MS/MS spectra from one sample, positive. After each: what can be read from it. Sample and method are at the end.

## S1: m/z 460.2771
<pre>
89.0604,"999" <C4H9O2+>
73.0293,"941" <C3H5O2+>
133.0861,"606" <C6H13O3+>
177.1124,"146" <C8H17O4+>
443.1728,"47"
117.0550,"37"
211.9205,"37"
206.2548,"35"
391.1293,"35"
208.8510,"34"
205.1083,"34"
233.0322,"34"
179.9304,"33"
104.9398,"31"
</pre>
C19H42NO11+; most likely C19H38O11 as [M+NH4]+. No structure assigned. Likely class: Carboxylic acids and derivatives. (p = 0.95). tR 24.2 min.
Chance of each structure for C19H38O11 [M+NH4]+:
O=COCCOCCOCCOCCOCCOCCOCCOCCOCCO (in silico): 0.21
other: 0.79

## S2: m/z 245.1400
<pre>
125.0966,"999" <C8H13O+ (C4H8O4 lost)>
189.1122,"681"
97.1018,"591" <C7H13+ (C5H8O5 lost)>
227.0595,"430"
245.1386,"360" <precursor>
227.1284,"310" <C12H19O4+ (H2O lost)>
83.0864,"114" <C6H11+ (C6H10O5 lost)>
171.1023,"96" <C9H15O3+ (C3H6O2 lost)>
55.0553,"90" <C4H7+ (C8H14O5 lost)>
107.0860,"88" <C8H11+ (C4H10O5 lost)>
57.0344,"71" <C3H5O+ (C9H16O4 lost)>
135.0804,"61" <C9H11O+ (C3H10O4 lost)>
153.0918,"58" <C9H13O2+ (C3H8O3 lost)>
81.0710,"54" <C6H9+ (C6H12O5 lost)>
75.0614,"45"
67.0550,"42" <C5H7+ (C7H14O5 lost)>
</pre>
Composition C12H21O5+; not identified further. (p = 1.00). tR 24.5 min.

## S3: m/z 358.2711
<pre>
86.0972,"999" <C5H12N+>
185.1653,"437" <C10H21N2O+ (C8H15NO3 lost)>
72.0818,"279" <C4H10N+>
146.1180,"132" <C7H16NO2+>
199.1810,"103" <C11H23N2O+ (C7H13NO3 lost)>
132.1023,"98" <C6H14NO2+>
160.1584,"79"
236.7325,"77"
106.1077,"69"
215.7577,"63"
62.9425,"62"
68.8837,"53"
</pre>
C18H36N3O4+; most likely C18H35N3O4 as [M+H]+. No structure assigned. Likely class: Polypeptides. (p = 0.96). tR 24.0 min.

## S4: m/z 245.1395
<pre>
245.1387,"999" <precursor>
121.1016,"727" <C9H13+ (C3H8O5 lost)>
139.1118,"580" <C9H15O+ (C3H6O4 lost)>
163.1120,"540" <C11H15O+ (CH6O4 lost)>
227.1283,"387" <C12H19O4+ (H2O lost)>
135.1173,"253" <C10H15+ (C2H6O5 lost)>
181.1222,"170"
111.1174,"169" <C8H15+ (C4H6O5 lost)>
145.1012,"136" <C11H13+ (CH8O5 lost)>
119.0856,"80" <C9H11+ (C3H10O5 lost)>
93.0707,"79" <C7H9+ (C5H12O5 lost)>
79.0551,"74" <C6H7+ (C6H14O5 lost)>
139.0766,"70" <C8H11O2+ (C4H10O3 lost)>
95.0861,"53" <C7H11+ (C5H10O5 lost)>
69.0708,"43" <C5H9+ (C7H12O5 lost)>
107.0861,"43" <C8H11+ (C4H10O5 lost)>
95.0491,"42" <C6H7O+ (C6H14O4 lost)>
81.0707,"41" <C6H9+ (C6H12O5 lost)>
221.9055,"38"
88.9377,"37"
69.9931,"36"
107.9290,"36"
68.9738,"35"
</pre>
C12H21O5+; most likely C12H20O5 as [M+H]+. No structure assigned. (p = 0.91). tR 27.0 min.
Chance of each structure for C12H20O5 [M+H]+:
Pandangolide 1a, CC1CCCCCC(O)C(=O)C(O)CC(=O)O1: 0.09
6-[5-(carboxymethyl)oxolan-2-yl]hexanoic acid, O=C(O)CCCCCC1CCC(CC(=O)O)O1: 0.05
O=C(O)CCCCCCCC1OC(=O)CC1O: 0.03
other: 0.83

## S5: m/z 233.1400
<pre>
133.1014,"999" <C10H13+ (CH8O5 lost)>
151.1120,"905" <C10H15O+ (CH6O4 lost)>
215.1281,"365" <C11H19O4+ (H2O lost)>
179.1073,"293" <C11H15O2+ (3 H2O lost)>
109.1016,"154" <C8H13+ (C3H8O5 lost)>
161.0965,"121" <C11H13O+ (H8O4 lost)>
197.1193,"87" <C11H17O3+ (2 H2O lost)>
107.0860,"87" <C8H11+ (C3H10O5 lost)>
169.1224,"81" <C10H17O2+ (CH2O2 + H2O lost)>
123.1174,"81" <C9H15+ (C2H6O5 lost)>
200.8071,"65"
55.9701,"59"
</pre>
C11H21O5+; most likely C11H20O5 as [M+H]+. No structure assigned. (p = 0.98). tR 25.4 min.
Chance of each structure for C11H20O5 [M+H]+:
3-hydroxyundecanedioic acid, O=C(O)CCCCCCCC(O)CC(=O)O: 0.45
other: 0.55

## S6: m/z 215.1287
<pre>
133.1014,"999" <C10H13+ (CH6O4 lost)>
151.1120,"651" <C10H15O+ (CH2O2 + H2O lost)>
215.1276,"501" <precursor>
109.1017,"322" <C8H13+ (C3H6O4 lost)>
179.1065,"223"
161.0963,"168" <C11H13O+ (3 H2O lost)>
107.0863,"93" <C8H11+ (C3H8O4 lost)>
67.0552,"59" <C5H7+ (C6H12O4 lost)>
169.1221,"56"
91.0552,"56" <C7H7+ (C4H12O4 lost)>
81.0705,"42" <C6H9+ (C5H10O4 lost)>
105.0700,"39"
123.1176,"37"
69.0707,"30"
197.1179,"30"
92.9872,"28"
209.1605,"28"
176.8236,"27"
64.0828,"21"
</pre>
Composition C11H19O4+; not identified further. (p = 1.00). tR 25.3 min.

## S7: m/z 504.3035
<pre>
73.0294,"999" <C3H5O2+>
89.0606,"865" <C4H9O2+>
133.0862,"439" <C6H13O3+>
462.7526,"56"
270.2095,"53"
149.9626,"53"
84.0452,"49"
</pre>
C21H46NO12+; most likely C21H42O12 as [M+NH4]+. No structure assigned. Likely class: Carboxylic acids and derivatives. (p = 0.92). tR 26.4 min.

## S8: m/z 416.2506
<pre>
89.0604,"999" <C4H9O2+>
73.0293,"918" <C3H5O2+>
133.0860,"645" <C6H13O3+>
177.1125,"217" <C8H17O4+>
322.6882,"63"
251.1048,"63"
346.1952,"53"
</pre>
C17H38NO10+; most likely C17H34O10 as [M+NH4]+. No structure assigned. Likely class: Carboxylic acids and derivatives. (p = 0.90). tR 21.7 min.
Chance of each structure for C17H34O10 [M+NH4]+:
O=COCCOCCOCCOCCOCCOCCOCCOCCO (in silico): 0.21
other: 0.79

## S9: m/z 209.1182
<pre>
81.0344,"999" <C5H5O+ (C7H12O2 lost)>
67.0552,"669" <C5H7+ (C7H10O3 lost)>
173.0965,"515" <C12H13O+ (2 H2O lost)>
145.1015,"481" <C11H13+ (CH2O2 + H2O lost)>
81.0708,"470" <C6H9+ (C6H8O3 lost)>
107.0495,"459" <C7H7O+ (C5H10O2 lost)>
79.0550,"389" <C6H7+ (C6H10O3 lost)>
121.1016,"358" <C9H13+ (C3H4O3 lost)>
163.1123,"351" <C11H15O+ (CH2O2 lost)>
155.0862,"332" <C12H11+ (3 H2O lost)>
95.0501,"325" <C6H7O+ (C6H10O2 lost)>
135.1174,"322" <C10H15+ (C2H2O3 lost)>
111.0449,"315" <C6H7O2+ (C6H10O lost)>
93.0710,"280" <C7H9+ (C5H8O3 lost)>
53.0398,"263" <C4H5+ (C8H12O3 lost)>
83.0502,"225" <C5H7O+ (C7H10O2 lost)>
91.0554,"207" <C7H7+ (C5H10O3 lost)>
145.0656,"207" <C10H9O+ (C2H8O2 lost)>
109.0658,"206" <C7H9O+ (C5H8O2 lost)>
107.0866,"202" <C8H11+ (C4H6O3 lost)>
119.0862,"193" <C9H11+ (C3H6O3 lost)>
97.0657,"116" <C6H9O+ (C6H8O2 lost)>
131.0862,"107" <C10H11+ (C2H6O3 lost)>
117.0702,"95" <C9H9+ (C3H8O3 lost)>
181.1227,"93" <C11H17O2+ (CO lost)>
209.1173,"90" <precursor>
111.0816,"78" <C7H11O+ (C5H6O2 lost)>
149.0966,"78" <C10H13O+ (C2H4O2 lost)>
</pre>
Composition C12H17O3+; not identified further. (p = 1.00). tR 27.6 min.

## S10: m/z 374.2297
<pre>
72.0817,"999" <C4H10N+>
201.1234,"707"
146.1180,"581" <C7H16NO2+>
229.1192,"356" <C10H17N2O4+ (C7H15NO2 lost)>
86.0975,"226" <C5H12N+>
257.1504,"201" <C12H21N2O4+ (C5H11NO2 lost)>
197.1289,"127" <C10H17N2O2+ (C7H15NO4 lost)>
215.1389,"118"
102.0557,"99" <C4H8NO2+>
243.1339,"88"
293.7962,"65"
280.7337,"60"
141.9318,"59"
215.7821,"57"
226.7398,"57"
148.8797,"50"
120.8376,"49"
58.9981,"43"
</pre>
C17H32N3O6+; most likely C17H31N3O6 as [M+H]+. No structure assigned. Likely class: Polypeptides. (p = 0.99). tR 18.5 min.

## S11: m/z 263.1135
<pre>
83.0500,"999" <C5H7O+ (C6H12O6 lost)>
203.0915,"758"
113.0602,"136" <C6H9O2+ (C5H10O5 lost)>
245.1020,"120"
161.0815,"75" <C7H13O4+ (C4H6O3 lost)>
55.0552,"31"
120.0812,"28"
212.9412,"26"
103.9621,"22"
138.9172,"22"
82.0507,"21"
143.0701,"20"
</pre>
Composition C11H19O7+; not identified further. Another ion of the same compound would help confirm this. (p = 0.98). tR 17.8 min.

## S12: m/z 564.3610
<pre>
89.0604,"999" <C4H9O2+ (piece *CCOCCO)>
133.0861,"641" <C6H13O3+ (piece *CCOCCOCCO)>
87.0448,"130" <C4H7O2+>
177.1124,"113" <C8H17O4+ (piece *CCOCCOCCOCCO)>
485.8425,"24"
273.2469,"23"
107.0708,"21"
274.1376,"21"
120.9713,"20"
142.1201,"20"
</pre>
C24H50O13, seen as [M+NH4]+; assigned to dodecaethylene glycol, OCCOCCOCCOCCOCCOCCOCCOCCOCCOCCOCCOCCO. Likely class: Organooxygen compounds. (p = 0.96). tR 25.8 min.
Chance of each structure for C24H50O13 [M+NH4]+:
dodecaethylene glycol, OCCOCCOCCOCCOCCOCCOCCOCCOCCOCCOCCOCCO: 0.96
other: 0.04

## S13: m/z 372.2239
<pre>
89.0605,"999" <C4H9O2+>
133.0861,"774" <C6H13O3+>
73.0294,"693" <C3H5O2+>
177.1129,"124" <C8H17O4+ (C7H17NO5 lost)>
327.2043,"92" <C14H31O8+ (CH3NO lost)>
91.0584,"87"
160.8846,"86"
303.1596,"81"
87.9133,"72"
232.9340,"69"
319.3953,"67"
178.0228,"66"
63.9613,"58"
</pre>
C15H34NO9+; most likely C15H30O9 as [M+NH4]+. No structure assigned. Likely class: Carboxylic acids and derivatives. (p = 0.97). tR 19.1 min.
Chance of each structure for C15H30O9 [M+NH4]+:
O=COCCOCCOCCOCCOCCOCCOCCO (in silico): 0.22
O=C(O)CCOCCOCCOCCOCCOCCOCCO: 0.05
other: 0.73

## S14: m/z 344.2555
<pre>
72.0817,"999" <C4H10N+>
171.1493,"913" <C9H19N2O+ (C8H15NO3 lost)>
86.0972,"362" <C5H12N+>
146.1178,"349" <C7H16NO2+ (C10H18N2O2 lost)>
185.1649,"206"
199.1444,"164" <C10H19N2O2+ (C7H15NO2 lost)>
245.1862,"111"
132.1023,"87" <C6H14NO2+>
213.1601,"24"
135.0306,"23"
285.2075,"23"
130.1242,"23"
203.9342,"20"
55.0553,"20"
</pre>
C17H34N3O4+; most likely C17H33N3O4 as [M+H]+. No structure assigned. Likely class: Polypeptides. (p = 1.00). tR 20.9 min.
Chance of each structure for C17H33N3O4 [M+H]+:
CCC(C)C(NC(=O)C(NC(=O)C(N)C(C)C)C(C)C)C(=O)OC (in silico): 0.10
other: 0.90

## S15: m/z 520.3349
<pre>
89.0604,"999" <C4H9O2+ (piece *CCOCCO)>
133.0862,"529" <C6H13O3+ (piece *CCOCCOCCO)>
177.1124,"101" <C8H17O4+ (piece *CCOCCOCCOCCO)>
87.0450,"44" <C4H7O2+>
386.1137,"24"
300.0617,"22"
341.1191,"21"
179.9073,"20"
</pre>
C22H46O12, seen as [M+NH4]+; assigned to undecaethylene glycol, OCCOCCOCCOCCOCCOCCOCCOCCOCCOCCOCCO. Likely class: Organooxygen compounds. (p = 0.95). tR 23.8 min.
Chance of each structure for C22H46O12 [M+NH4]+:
undecaethylene glycol, OCCOCCOCCOCCOCCOCCOCCOCCOCCOCCOCCO: 0.95
other: 0.05

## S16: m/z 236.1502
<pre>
173.1175,"999" <C9H17O3+ (CH5NO2 lost)>
155.1067,"325" <C9H15O2+ (CH7NO3 lost)>
109.1019,"160" <C8H13+ (C2H9NO5 lost)>
179.0200,"41"
201.8999,"37"
190.1133,"36"
67.0552,"32"
60.9560,"29"
</pre>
C10H22NO5+; most likely C10H18O5 as [M+NH4]+. No structure assigned. (p = 0.98). tR 21.2 min.
Chance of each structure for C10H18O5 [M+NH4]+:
2-Hydroxydecanedioic acid, O=C(O)CCCCCCCC(O)C(=O)O: 0.12
other: 0.88

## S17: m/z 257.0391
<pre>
215.0279,"999" <C11H7N2OS+ (C2H2O lost)>
188.0167,"486" <C10H6NOS+ (C3H3NO lost)>
257.0370,"116" <precursor>
215.1685,"62"
53.9857,"43"
</pre>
Composition C13H9N2O2S+; not identified further. Another ion of the same compound would help confirm this. (p = 0.91). tR 26.7 min.

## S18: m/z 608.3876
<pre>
89.0605,"999" <C4H9O2+ (piece *CCOCCO)>
133.0864,"606" <C6H13O3+ (piece *CCOCCOCCO)>
87.0450,"138" <C4H7O2+>
177.1125,"135" <C8H17O4+ (piece *CCOCCOCCOCCO)>
328.9242,"42"
193.8146,"41"
286.7768,"38"
371.9911,"38"
218.8854,"33"
60.9073,"31"
</pre>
C26H54O14, seen as [M+NH4]+; assigned to HO-PEG13-OH, OCCOCCOCCOCCOCCOCCOCCOCCOCCOCCOCCOCCOCCO. Likely class: Organooxygen compounds. (p = 0.96). tR 27.5 min.
Chance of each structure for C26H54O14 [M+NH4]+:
HO-PEG13-OH, OCCOCCOCCOCCOCCOCCOCCOCCOCCOCCOCCOCCOCCO: 0.96
other: 0.04

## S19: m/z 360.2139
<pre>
187.1081,"999" <C8H15N2O3+ (C8H15NO3 lost)>
86.0973,"746" <C5H12N+>
146.1177,"695" <C7H16NO2+>
201.1234,"594"
72.0818,"558" <C4H10N+>
215.1031,"94" <C9H15N2O4+ (C7H15NO2 lost)>
169.0978,"88" <C8H13N2O2+ (C8H17NO4 lost)>
261.1453,"56" <C11H21N2O5+ (C5H9NO lost)>
335.7739,"46"
92.0244,"40" <C4H2N3+>
85.0313,"40"
298.2460,"40"
82.9989,"39"
133.8681,"39"
65.9260,"33"
</pre>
C16H30N3O6+; most likely C16H29N3O6 as [M+H]+. No structure assigned. Likely class: Polypeptides. (p = 0.99). tR 17.9 min.

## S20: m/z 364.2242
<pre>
180.1022,"999" <C10H14NO2+ (C9H16N2O2 lost)>
86.0972,"725" <C5H12N+>
120.0814,"376" <C8H10N+>
157.1337,"352" <C8H17N2O+>
251.1398,"127" <C13H19N2O3+ (C6H11NO lost)>
185.1301,"93" <C9H17N2O2+ (C10H13NO2 lost)>
280.3494,"73"
300.0480,"67"
297.0362,"63"
293.3439,"62"
343.1863,"59"
61.9349,"52"
</pre>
C19H30N3O4+; most likely C19H29N3O4 as [M+H]+. No structure assigned. (p = 0.99). tR 23.5 min.
Chance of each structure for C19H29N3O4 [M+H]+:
COC(=O)C(Cc1ccccc1)NC(=O)C(C)NC(=O)C(N)CC(C)C (in silico): 0.14
COC(=O)C(Cc1ccccc1)NC(=O)C(CC(C)C)NC(=O)C(C)N (in silico): 0.04
other: 0.82

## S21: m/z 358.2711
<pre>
86.0972,"999" <C5H12N+>
185.1649,"602"
72.0817,"386" <C4H10N+>
146.1180,"332" <C7H16NO2+>
213.1597,"180"
199.1811,"137" <C11H23N2O+ (C7H13NO3 lost)>
132.1024,"41" <C6H14NO2+>
259.2022,"38"
200.9379,"29"
230.1133,"29"
100.0462,"28"
90.1013,"27"
175.8498,"27"
150.8634,"26"
129.8791,"24"
77.0499,"23"
</pre>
C18H36N3O4+; most likely C18H35N3O4 as [M+H]+. No structure assigned. Likely class: Polypeptides. (p = 0.98). tR 25.4 min.

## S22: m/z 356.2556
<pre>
243.1711,"999" <C12H23N2O3+ (C6H11NO lost)>
70.0661,"710" <C4H8N+>
183.1500,"116" <C10H19N2O+ (C8H15NO3 lost)>
86.0972,"109" <C5H12N+>
183.9884,"72"
293.8341,"62"
161.9951,"62"
</pre>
C18H34N3O4+; most likely C18H33N3O4 as [M+H]+. No structure assigned. (p = 0.97). tR 23.4 min.

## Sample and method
Species: Streptomyces coelicolor
Mass spectrometer: Diones UltiMate 3000
Preparation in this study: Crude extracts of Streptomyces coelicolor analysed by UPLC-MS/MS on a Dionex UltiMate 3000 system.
Data set: Streptomyces data August 2019
Accession: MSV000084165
